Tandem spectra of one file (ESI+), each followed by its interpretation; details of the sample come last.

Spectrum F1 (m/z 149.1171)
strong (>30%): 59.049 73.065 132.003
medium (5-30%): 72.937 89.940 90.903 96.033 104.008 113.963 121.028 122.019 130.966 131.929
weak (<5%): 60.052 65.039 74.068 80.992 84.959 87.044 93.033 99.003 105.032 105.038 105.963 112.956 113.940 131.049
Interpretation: Ion C7H17O3+, likely [M+H]+ of C7H16O3; structure open. Class: Organooxygen compounds. (p = 0.97). Observed at 15 s.
Fragment ions: 59.049 C3H7O+ (loss of C4H10O2) | 73.065 C4H9O+ (loss of C3H8O2)

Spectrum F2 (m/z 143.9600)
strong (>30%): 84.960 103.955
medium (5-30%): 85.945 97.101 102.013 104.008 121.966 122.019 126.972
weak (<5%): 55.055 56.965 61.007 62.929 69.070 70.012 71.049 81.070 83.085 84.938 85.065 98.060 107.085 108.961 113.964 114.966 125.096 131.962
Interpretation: No annotation. Observed at 21 s.

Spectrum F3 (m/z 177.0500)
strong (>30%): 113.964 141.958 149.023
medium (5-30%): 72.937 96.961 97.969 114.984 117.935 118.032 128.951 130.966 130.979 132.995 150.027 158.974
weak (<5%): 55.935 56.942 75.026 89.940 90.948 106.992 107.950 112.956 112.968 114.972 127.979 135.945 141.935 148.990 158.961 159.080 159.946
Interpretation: Unknown. Observed at 26 s.

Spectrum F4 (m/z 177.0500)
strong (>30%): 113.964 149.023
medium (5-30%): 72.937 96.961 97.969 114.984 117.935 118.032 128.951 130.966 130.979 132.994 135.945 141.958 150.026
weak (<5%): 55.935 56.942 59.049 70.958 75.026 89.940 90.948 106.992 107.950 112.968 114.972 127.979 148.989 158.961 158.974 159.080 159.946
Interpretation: No annotation. Observed at 37 s.

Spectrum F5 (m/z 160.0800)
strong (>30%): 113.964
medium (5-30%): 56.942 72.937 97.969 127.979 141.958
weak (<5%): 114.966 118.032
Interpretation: No annotation. Observed at 39 s.

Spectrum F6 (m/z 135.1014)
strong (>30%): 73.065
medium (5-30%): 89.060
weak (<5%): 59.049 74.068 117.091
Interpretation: The ion is C6H15O3+. Class: Organooxygen compounds. (p = 1.00). Observed at 43 s.
Fragment ions: 73.065 C4H9O+ (loss of C2H6O2) | 89.060 C4H9O2+ (loss of C2H6O)

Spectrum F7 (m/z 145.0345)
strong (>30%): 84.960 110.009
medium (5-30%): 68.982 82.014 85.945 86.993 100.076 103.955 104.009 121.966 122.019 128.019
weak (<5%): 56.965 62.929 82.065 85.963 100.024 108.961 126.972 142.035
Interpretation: No confident match or formula. Observed at 52 s.

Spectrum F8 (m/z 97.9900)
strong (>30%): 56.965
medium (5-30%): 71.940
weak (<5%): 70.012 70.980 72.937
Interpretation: No confident match or formula. Observed at 61 s.

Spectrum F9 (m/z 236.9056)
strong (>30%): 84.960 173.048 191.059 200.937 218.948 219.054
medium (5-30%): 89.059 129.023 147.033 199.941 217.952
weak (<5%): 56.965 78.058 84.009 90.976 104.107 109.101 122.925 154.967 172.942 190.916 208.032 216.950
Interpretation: Not annotated. Observed at 64 s.

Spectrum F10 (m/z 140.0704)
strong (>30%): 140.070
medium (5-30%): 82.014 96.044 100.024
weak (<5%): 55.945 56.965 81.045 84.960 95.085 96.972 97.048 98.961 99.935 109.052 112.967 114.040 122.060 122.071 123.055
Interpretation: The ion is C7H10NO2+. (p = 1.00). Observed at 69 s.
Structure candidates for C7H9NO2 [M+H]+, most likely first: 1-(2-hydroxyethyl)pyridin-4-one, O=c1ccn(CCO)cc1: 0.16 | something else: 0.84
Fragment ions: 96.044 C5H6NO+ (loss of C2H4O) | 109.052 C6H7NO+• | 122.060 C7H8NO+ (loss of H2O) | 140.070 C7H10NO2+ (precursor)

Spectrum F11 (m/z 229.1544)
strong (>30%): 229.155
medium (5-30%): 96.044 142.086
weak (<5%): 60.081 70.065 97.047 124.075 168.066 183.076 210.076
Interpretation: The ion is C11H21N2O3+. Class: Carboxylic acids and derivatives. (p = 0.97). Observed at 70 s.
Structure candidates for C11H21N2O3 [M]+, most likely first: C[N+](C)(C)CCC(=O)N1CCCC1C(=O)O (in silico): 0.18 | something else: 0.82
Fragment ions: 60.081 C3H10N+ | 70.065 C4H8N+ | 96.044 C5H6NO+ | 142.086 C7H12NO2+ (loss of C4H9NO) | 229.155 C11H21N2O3+ (precursor)

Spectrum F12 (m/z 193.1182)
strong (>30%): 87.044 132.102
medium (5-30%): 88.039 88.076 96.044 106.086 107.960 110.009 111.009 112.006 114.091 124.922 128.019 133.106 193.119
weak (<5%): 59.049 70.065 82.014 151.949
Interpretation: Ion C7H17N2O4+, likely [M+H]+ of C7H16N2O4; structure open. (p = 0.98). Observed at 70 s.
Structure candidates for C7H16N2O4 [M+H]+, most likely first: 2-[bis(2-hydroxyethyl)amino]ethyl carbamate, NC(=O)OCCN(CCO)CCO: 0.36 | something else: 0.64
Fragment ions: 87.044 C4H7O2+ | 88.039 C3H6NO2+ | 88.076 C4H10NO+ | 96.044 C5H6NO+ (loss of C2H11NO3) | 106.086 C4H12NO2+ (loss of C3H5NO2) | 114.091 C6H12NO+ (loss of CH5NO3) | 132.102 C6H14NO2+ (loss of CH3NO2) | 193.119 C7H17N2O4+ (precursor)

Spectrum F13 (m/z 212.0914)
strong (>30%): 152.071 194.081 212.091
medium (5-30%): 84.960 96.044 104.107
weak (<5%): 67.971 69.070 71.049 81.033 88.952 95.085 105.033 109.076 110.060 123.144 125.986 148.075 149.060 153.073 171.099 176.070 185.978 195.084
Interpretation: The ion is C10H14NO4+. (p = 0.99). Observed at 71 s.
Fragment ions: 71.049 C4H7O+ | 81.033 C5H5O+ | 95.085 C7H11+ | 96.044 C5H6NO+ | 105.033 C7H5O+ | 148.075 C9H10NO+ (loss of CH2O2 + H2O) | 149.060 C9H9O2+ (loss of CH5NO2) | 152.071 C8H10NO2+ (loss of C2H4O2) | 194.081 C10H12NO3+ (loss of H2O) | 212.091 C10H14NO4+ (precursor)

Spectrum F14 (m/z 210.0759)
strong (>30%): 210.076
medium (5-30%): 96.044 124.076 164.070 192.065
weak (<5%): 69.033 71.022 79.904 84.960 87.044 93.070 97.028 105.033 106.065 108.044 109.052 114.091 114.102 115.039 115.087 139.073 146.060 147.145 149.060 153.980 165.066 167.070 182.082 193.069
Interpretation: Ion C10H12NO4+, likely [M+H]+ of C10H11NO4; structure open. (p = 0.87). Observed at 74 s.
Fragment ions: 69.033 C4H5O+ | 87.044 C4H7O2+ | 96.044 C5H6NO+ | 97.028 C5H5O2+ | 105.033 C7H5O+ | 106.065 C7H8N+ | 108.044 C6H6NO+ | 115.039 C5H7O3+ (loss of C5H5NO) | 124.076 C7H10NO+ (loss of C3H2O3) | 146.060 C9H8NO+ (loss of CH2O2 + H2O) | 149.060 C9H9O2+ (loss of CH3NO2) | 164.070 C9H10NO2+ (loss of CH2O2) | 167.070 C9H11O3+ (loss of HNCO) | 192.065 C10H10NO3+ (loss of H2O) | 210.076 C10H12NO4+ (precursor)

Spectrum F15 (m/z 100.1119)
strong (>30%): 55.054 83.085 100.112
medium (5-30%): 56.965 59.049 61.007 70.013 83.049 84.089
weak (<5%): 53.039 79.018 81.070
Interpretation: The ion is C6H14N+. Class: Organonitrogen compounds. (p = 0.99). Observed at 76 s.
Fragment ions: 55.054 C4H7+ (loss of C2H7N) | 83.085 C6H11+ (loss of NH3) | 100.112 C6H14N+ (precursor)

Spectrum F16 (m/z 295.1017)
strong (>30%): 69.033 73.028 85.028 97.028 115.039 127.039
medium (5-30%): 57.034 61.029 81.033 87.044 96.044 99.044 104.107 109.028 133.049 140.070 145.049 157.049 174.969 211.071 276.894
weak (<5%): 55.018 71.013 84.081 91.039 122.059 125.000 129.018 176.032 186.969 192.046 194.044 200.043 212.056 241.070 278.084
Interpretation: The ion is C11H19O9+. (p = 1.00). Observed at 78 s.
Structure candidates for C11H20O10 [M+H-H2O]+, most likely first: Vicianose, OC1COC(OCC2OC(O)C(O)C(O)C2O)C(O)C1O: 0.15 | O=CC(O)C(O)C(O)COC1OC(CO)C(O)C(O)C1O: 0.03 | something else: 0.82
Fragment ions: 57.034 C3H5O+ | 61.029 C2H5O2+ | 69.033 C4H5O+ | 73.028 C3H5O2+ | 81.033 C5H5O+ | 85.028 C4H5O2+ | 87.044 C4H7O2+ | 97.028 C5H5O2+ | 99.044 C5H7O2+ | 109.028 C6H5O2+ | 115.039 C5H7O3+ | 127.039 C6H7O3+ | 133.049 C5H9O4+ | 145.049 C6H9O4+ | 157.049 C7H9O4+

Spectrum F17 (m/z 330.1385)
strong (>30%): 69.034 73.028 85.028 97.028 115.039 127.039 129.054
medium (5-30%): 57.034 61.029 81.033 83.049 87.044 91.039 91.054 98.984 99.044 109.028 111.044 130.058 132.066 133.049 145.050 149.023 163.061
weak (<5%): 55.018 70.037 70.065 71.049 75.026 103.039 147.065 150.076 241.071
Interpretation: Ion C11H24NO10+, likely [M+NH4]+ of C11H20O10; structure open. (p = 0.93). Observed at 78 s.
Structure candidates for C11H20O10 [M+NH4]+, most likely first: OCC1(O)COC(OCC2OC(O)C(O)C(O)C2O)C1O: 0.19 | OCC1OC(OC2OCC(O)(CO)C2O)C(O)C(O)C1O: 0.16 | something else: 0.65
Fragment ions: 57.034 C3H5O+ | 61.029 C2H5O2+ | 69.034 C4H5O+ | 73.028 C3H5O2+ | 81.033 C5H5O+ | 83.049 C5H7O+ | 85.028 C4H5O2+ | 87.044 C4H7O2+ | 91.039 C3H7O3+ | 91.054 C7H7+ | 97.028 C5H5O2+ | 99.044 C5H7O2+ | 109.028 C6H5O2+ | 111.044 C6H7O2+ | 115.039 C5H7O3+ | 127.039 C6H7O3+ | 129.054 C6H9O3+ | 133.049 C5H9O4+ | 145.050 C6H9O4+ | 149.023 C8H5O3+ | 150.076 C5H12NO4+ | 163.061 C6H11O5+

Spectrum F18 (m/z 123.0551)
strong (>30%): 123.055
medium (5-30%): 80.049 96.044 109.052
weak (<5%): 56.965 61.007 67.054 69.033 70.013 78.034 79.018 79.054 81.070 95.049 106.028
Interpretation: Nicotinamide, NC(=O)c1cccnc1; C6H6N2O, [M+H]+. No standard was run. Class: Pyridines and derivatives. (p = 0.91). Observed at 79 s.
Structure candidates for C6H6N2O [M+H]+, most likely first: Nicotinamide, NC(=O)c1cccnc1: 0.91 | something else: 0.09
Fragment ions: 67.054 C5H7+ (loss of CN2O) | 69.033 C4H5O+ (loss of C2H2N2) | 78.034 C5H4N+ (loss of CH3NO) | 79.018 C5H3O+ (loss of CH4N2) | 80.049 C5H6N+ (loss of HNCO) | 96.044 C5H6NO+ (loss of HCN) | 106.028 C6H4NO+ (loss of NH3) | 123.055 C6H7N2O+ (precursor)

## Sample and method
The study covers: Bacteria, Fungi
Instrument: Q Exactive Plus
Preparation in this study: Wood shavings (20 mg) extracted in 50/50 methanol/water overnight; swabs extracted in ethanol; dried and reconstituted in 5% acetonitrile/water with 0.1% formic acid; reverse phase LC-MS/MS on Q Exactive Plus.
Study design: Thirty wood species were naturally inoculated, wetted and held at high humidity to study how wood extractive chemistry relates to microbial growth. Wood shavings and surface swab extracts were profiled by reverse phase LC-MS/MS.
Extract: 50% methanol soak
Material: wood shavings extract
Method: reverse phase LC-MS/MS, Q Exactive Plus
Dataset: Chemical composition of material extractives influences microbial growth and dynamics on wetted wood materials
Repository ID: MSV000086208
